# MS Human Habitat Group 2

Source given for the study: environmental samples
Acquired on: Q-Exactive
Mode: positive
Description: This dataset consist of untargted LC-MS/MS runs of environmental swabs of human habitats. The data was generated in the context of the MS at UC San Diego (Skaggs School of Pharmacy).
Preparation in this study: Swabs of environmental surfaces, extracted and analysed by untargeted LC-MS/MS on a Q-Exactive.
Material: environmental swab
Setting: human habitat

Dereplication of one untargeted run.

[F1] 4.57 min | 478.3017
81.0705,1984 C6H9+
83.0861,1949 C6H11+
85.0652,1307 C5H9O+
89.0602,2024 C4H9O2+
93.0704,2247 C7H9+
95.0496,1306 C6H7O+
95.0860,2571 C7H11+
97.0653,1700 C6H9O+
97.1016,3074 C7H13+
99.0445,2573 C5H7O2+
107.0859,3425 C8H11+
109.0650,1602 C7H9O+
109.1014,2202 C8H13+
111.0808,2096 C7H11O+
121.1014,1906 C9H13+
123.0805,1782 C8H11O+
125.0962,7583 C8H13O+
127.1119,1605 C8H15O+
133.1012,1594
135.0806,1919 C9H11O+
135.1168,3872 C10H15+
149.0962,1539 C10H13O+
153.0911,2991 C9H13O2+
153.1273,2451 C10H17O+
163.1117,1639 C11H15O+
165.0910,1301 C10H13O2+
189.1121,5781 C9H17O4+
211.1358,2556 C15H17N+•
217.1431,4182 C11H21O4+
227.1276,7324 C12H19O4+
245.1378,4016 C12H21O5+
255.1587,7861 C14H23O4+
273.1693,2722 C14H25O5+
425.2535,4270 C23H37O7+ (2 H2O + NH3 lost)
443.2644,10000 C23H39O8+ (H2O + NH3 lost)
444.2677,3801
ID: Composition C23H44NO9+; not identified further. Likely class: Glycerolipids.

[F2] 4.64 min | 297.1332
99.0921,498
133.0648,10000 C9H9O+
134.0681,1201
ID: Likely formula C15H20O6 ([M+H]+, ion C15H21O6+).

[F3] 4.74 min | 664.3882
81.0704,851 C6H9+
83.0860,916 C6H11+
89.0602,1353 C4H9O2+
91.0547,709 C7H7+
93.0703,898 C7H9+
97.1016,2568 C7H13+
107.0858,1721 C8H11+
109.1014,1631 C8H13+
125.0962,4534 C8H13O+
133.0860,1091
133.1011,2754
135.0805,762 C9H11O+
151.1117,2394 C10H15O+
153.0908,938 C9H13O2+
171.1015,953 C9H15O3+
179.1090,850
184.0733,1074 C9H12O4+•
189.1119,5020 C9H17O4+
213.1151,848
215.1275,1824 C11H19O4+
227.1275,10000 C12H19O4+
228.1309,1733
230.2476,985 C14H32NO+
245.1380,2208 C12H21O5+
253.1431,2346 C14H21O4+
271.1585,666
397.2289,1492
415.2324,2394 C21H35O8+
423.2375,1621
441.2483,3499 C23H37O8+
442.2522,1121
459.2587,2520 C23H39O9+
460.2635,784
593.3307,939 C32H49O10+ (H9NO3 lost)
611.3408,1321 C32H51O11+ (2 H2O + NH3 lost)
629.3527,1254 C32H53O12+ (H2O + NH3 lost)
ID: Likely formula C32H54O13 ([M+NH4]+, ion C32H58NO13+).

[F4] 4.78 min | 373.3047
254.2477,10000 C16H32NO+
255.2510,2164
268.2632,580 C17H34NO+
298.2738,1089 C18H36NO2+ (C2H5NO2 lost)
312.2531,907 C18H34NO3+ (C2H7NO lost)
ID: Likely formula C20H40N2O4 ([M+H]+, ion C20H41N2O4+). Likely class: Carboxylic acids and derivatives.
Ranked candidates for C20H40N2O4 [M+H]+: CCCCCCCCCCCCCC(=O)NCCN(CCO)CC(=O)O (51%); none of these (49%)

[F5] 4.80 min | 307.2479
79.0548,411 C6H7+
81.0704,744 C6H9+
83.0861,513 C6H11+
89.0602,10000 C4H9O2+
90.0636,620
93.0703,497 C7H9+
95.0860,690 C7H11+
97.1016,1091 C7H13+
99.0809,478 C6H11O+
107.0706,632 C4H11O3+
107.0858,778 C8H11+
109.0651,460 C7H9O+
109.1014,546 C8H13+
119.0857,402 C9H11+
123.0807,431 C8H11O+
125.0962,1218 C8H13O+
133.0860,3381
135.0806,408 C9H11O+
151.0969,403 C6H15O4+
177.1143,599
189.1143,471
195.1226,1548 C8H19O5+
227.0588,828
245.0694,2106
263.0802,1333
291.1953,1075
307.2488,806 precursor
ID: Likely formula C16H34O5 ([M+H]+, ion C16H35O5+).
Ranked candidates for C16H34O5 [M+H]+: CCCCCCCCOCCOCCOCCOCCO (43%); 2-[2-[2-[2-(3-methylheptoxy)ethoxy]ethoxy]ethoxy]ethanol, CCCCC(C)CCOCCOCCOCCOCCO (3%); 2-[2-[2-[2-(2-methylheptoxy)ethoxy]ethoxy]ethoxy]ethanol, CCCCCC(C)COCCOCCOCCOCCO (3%); none of these (51%)

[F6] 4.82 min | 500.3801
87.0446,529 C4H7O2+
89.0602,10000 C4H9O2+
90.0635,476
113.1328,404 C8H17+
117.0912,625 C6H13O2+
133.0860,5161
157.1587,500 C10H21O+
177.1121,1732
201.1848,1006 C12H25O2+
245.2110,594 C14H29O3+
371.2270,407 C16H35O9+
483.3533,983 C24H51O9+ (NH3 lost)
484.3558,407
ID: Likely formula C24H50O9 ([M+NH4]+, ion C24H54NO9+).
Ranked candidates for C24H50O9 [M+NH4]+: CCCCCCCCOCCOCCOCCOCCOCCOCCOCCOCCO (47%); CCCCC(CC)COCCOCCOCCOCCOCCOCCOCCOCCO (5%); none of these (48%)

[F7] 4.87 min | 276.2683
91.0547,4548 C7H7+
92.0580,382
184.2060,2649 C12H26N+ (C7H8 lost)
185.2093,401
276.2685,10000 precursor
ID: Composition C19H34N+; not identified further.

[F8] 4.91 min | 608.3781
81.0705,622 C6H9+
83.0862,894 C6H11+
85.1017,2476 C6H13+
87.0446,958 C4H7O2+
89.0603,6772 C4H9O2+
93.0704,519 C7H9+
95.0497,436 C6H7O+
95.0860,653 C7H11+
97.1017,914 C7H13+
98.9847,693 H4O4P+
99.0444,541 C5H7O2+
107.0858,778 C8H11+
109.1015,684 C8H13+
117.0913,631 C6H13O2+
119.0858,430 C9H11+
121.1013,413 C9H13+
123.0806,458 C8H11O+
125.0000,10000 C2H6O4P+
125.0963,1366 C8H13O+
133.0861,2771
133.1009,512
135.0805,454 C9H11O+
153.0910,430 C9H13O2+
169.0260,3958 C4H10O5P+
177.1123,1003
189.1120,921 C9H17O4+
194.1179,435 C11H16NO2+
213.0521,916 C6H14O6P+
227.1274,1366 C12H19O4+
229.2167,623 C14H29O2+
257.0781,871 C8H18O7P+
301.1044,674 C10H22O8P+
447.3453,446
591.3502,8047 C26H56O12P+ (NH3 lost)
592.3538,2830
593.3558,446
ID: Likely formula C26H55O12P ([M+NH4]+, ion C26H59NO12P+).
Ranked candidates for C26H55O12P [M+NH4]+: CCCCCCCCCCOCCOCCOCCOCCOCCOCCOCCOCCOP(=O)(O)O (in silico) (13%); none of these (87%)

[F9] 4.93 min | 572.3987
81.0705,1039 C6H9+
83.0861,1427 C6H11+
87.0447,674 C4H7O2+
89.0602,4290 C4H9O2+
93.0704,920 C7H9+
95.0860,2094 C7H11+
97.1016,2559 C7H13+
99.0456,606
107.0859,1266 C8H11+
109.1027,1348
111.0807,893 C7H11O+
123.0806,664 C8H11O+
125.0962,3608 C8H13O+
133.0860,3127
135.0822,570
141.0909,569 C8H13O2+
143.1066,674 C8H15O2+
153.0910,760 C9H13O2+
171.1017,853 C9H15O3+
175.0988,715
177.1124,832
185.1535,4980 C11H21O2+
186.1570,663
189.1121,3066 C9H17O4+
199.1692,10000 C12H23O2+
200.1726,1389
213.1117,971 C11H17O4+
214.1437,630 C11H20NO3+
227.1275,4539 C12H19O4+
228.1310,562
245.1422,784
367.2188,634
385.2218,1786
397.2225,966
415.2332,585
555.3278,941
ID: Likely formula C27H54O11 ([M+NH4]+, ion C27H58NO11+).

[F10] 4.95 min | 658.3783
81.0705,540 C6H9+
83.0861,713 C6H11+
87.0445,494 C4H7O2+
89.0602,2263 C4H9O2+
93.0703,493 C7H9+
95.0860,601 C7H11+
97.1016,1985 C7H13+
100.0397,605 C4H6NO2+
107.0858,1062 C8H11+
109.1015,975 C8H13+
125.0962,2822 C8H13O+
133.0860,1588
147.0470,537
171.1016,555 C9H15O3+
183.1743,1284 C12H23O+
189.1119,2271 C9H17O4+
198.1487,10000 C11H20NO2+
199.1517,1323
199.1693,3191 C12H23O2+
226.1436,2120 C12H20NO3+
227.1275,3872 C12H19O4+
228.1309,690
245.1375,551
268.2632,2729 C17H34NO+
269.2667,802
329.3159,1252
397.2211,681 C21H33O7+
399.2372,515 C21H35O7+
415.2321,1470 C21H35O8+
442.2796,650 C23H40NO7+
452.2654,524 C24H38NO7+
470.2755,1683 C24H40NO8+
471.2772,550
612.3739,718 C32H54NO10+ (CH2O2 lost)
630.3841,895 C32H56NO11+ (CO lost)
640.3666,865
ID: The ion is best explained as C33H56NO12+.

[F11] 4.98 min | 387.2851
93.0704,880 C7H9+
115.0868,10000 C5H11N2O+
116.0708,2457 C5H10NO2+
116.0900,578
133.0968,785
159.0764,410 C6H11N2O3+
172.9427,535
254.2476,5298 C16H32NO+
255.2514,1139
298.2733,446 C18H36NO2+ (C2H3NO3 lost)
315.3003,548 C18H39N2O2+ (C2O3 lost)
325.2846,876 C19H37N2O2+ (CH2O3 lost)
341.1300,573
ID: Likely formula C20H38N2O5 ([M+H]+, ion C20H39N2O5+).
Ranked candidates for C20H38N2O5 [M+H]+: NCCCC(NC(=O)CCCCCCCCCCCCCC(=O)O)C(=O)O (in silico) (10%); 2-(16-aminohexadecanoylamino)butanedioic acid, NCCCCCCCCCCCCCCCC(=O)NC(CC(=O)O)C(=O)O (6%); none of these (84%)

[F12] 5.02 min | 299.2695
99.0921,10000 C5H11N2+
100.0761,5806 C5H10NO+
104.0710,819 C4H10NO2+
117.1025,2179 C5H13N2O+
240.2320,5176 C15H30NO+ (C2H5NO lost)
241.2354,909
254.2476,584 C16H32NO+ (CH3NO lost)
268.2632,440
271.2741,1702 C16H35N2O+ (CO lost)
272.2774,417
299.2692,910 precursor
ID: Likely formula C17H34N2O2 ([M+H]+, ion C17H35N2O2+).
Ranked candidates for C17H34N2O2 [M+H]+: CCCCCCCCCCCC(=O)NCCCN(C)C=O (in silico) (8%); CCCCCCCCCCCC(=O)NCCCCNC=O (in silico) (3%); none of these (89%)

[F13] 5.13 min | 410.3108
89.0602,1132 C4H9O2+
133.0860,511
199.1691,10000 C12H23O2+
200.1725,1536
ID: Likely formula C20H40O7 ([M+NH4]+, ion C20H44NO7+).
Ranked candidates for C20H40O7 [M+NH4]+: CCCCCCCCCC(=O)OCCOCCOCCOCCOCCO (41%); none of these (59%)

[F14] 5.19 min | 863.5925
85.1017,1998 C6H13+
87.0446,1833 C4H7O2+
89.0602,10000 C4H9O2+
90.0635,430
117.0912,1143 C6H13O2+
131.0704,420 C6H11O3+
133.0860,4468
177.1120,1066
ID: Composition C42H87O17+; not identified further. Another ion of the same compound would help confirm this.

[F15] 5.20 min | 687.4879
85.1017,2280 C6H13+
87.0446,1085 C4H7O2+
89.0602,10000 C4H9O2+
90.0635,446
117.0912,857 C6H13O2+
133.0860,4250
177.1121,1114
ID: Composition C34H71O13+; not identified further.

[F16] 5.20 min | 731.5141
85.1017,2068 C6H13+
87.0446,1260 C4H7O2+
89.0602,10000 C4H9O2+
90.0635,445
117.0913,932 C6H13O2+
133.0860,4341
177.1121,1150
ID: Composition C36H75O14+; not identified further. Likely class: Organooxygen compounds.

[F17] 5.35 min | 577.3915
80.0550,238
83.0860,98 C6H11+
85.1018,183 C6H13+
87.0446,274 C4H7O2+
89.0602,1549 C4H9O2+
90.0634,68
97.1016,318 C7H13+
102.0679,241
107.0858,123 C8H11+
109.1014,128 C8H13+
117.0912,97 C6H13O2+
124.0808,132
125.0962,498 C8H13O+
126.0995,94
127.1118,117 C8H15O+
133.0860,741
135.0803,69 C9H11O+
147.0470,78
153.0912,77 C9H13O2+
155.0981,72
171.1015,119 C9H15O3+
177.1121,247
189.1119,465 C9H17O4+
190.1153,134
227.1275,651 C12H19O4+
228.1311,259
245.1386,81 C12H21O5+
371.2426,345 C18H36NaO6+
372.2452,252
397.2216,192
398.2256,160
415.2314,120
416.2345,86
541.3359,122
542.3401,186
577.3922,10000 precursor
ID: Likely formula C28H58O10 ([M+Na]+, ion C28H58NaO10+). Another ion of the same compound would help confirm this.

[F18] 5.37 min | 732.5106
83.0861,522 C6H11+
85.1017,3196 C6H13+
87.0445,1201 C4H7O2+
89.0602,10000 C4H9O2+
90.0635,467
95.0163,527
97.1016,479 C7H13+
99.1172,419 C7H15+
117.0548,589 C5H9O3+
117.0912,1476 C6H13O2+
133.0860,4412
141.1636,422 C10H21+
147.0472,1056
177.1120,1713
185.1898,417 C12H25O+
205.1068,1304 C9H17O5+
227.1275,432 C12H19O4+
229.2160,869 C14H29O2+
273.2422,475 C16H33O3+
732.5099,1411 precursor
ID: Best ion formula, uncertain: C35H74NO14+.
Ranked candidates for C35H70O14 [M+NH4]+: CCCCCCCCCCOCCOCCOCCOCCOCCOCCOCCOCCOCCOCCOCCOCCC(=O)O (24%); CCCCCCCCCCOCCOCCOCCOCCOCCOCCOCCOCCOCCOCCOCCOCC(=O)OC (15%); none of these (61%)
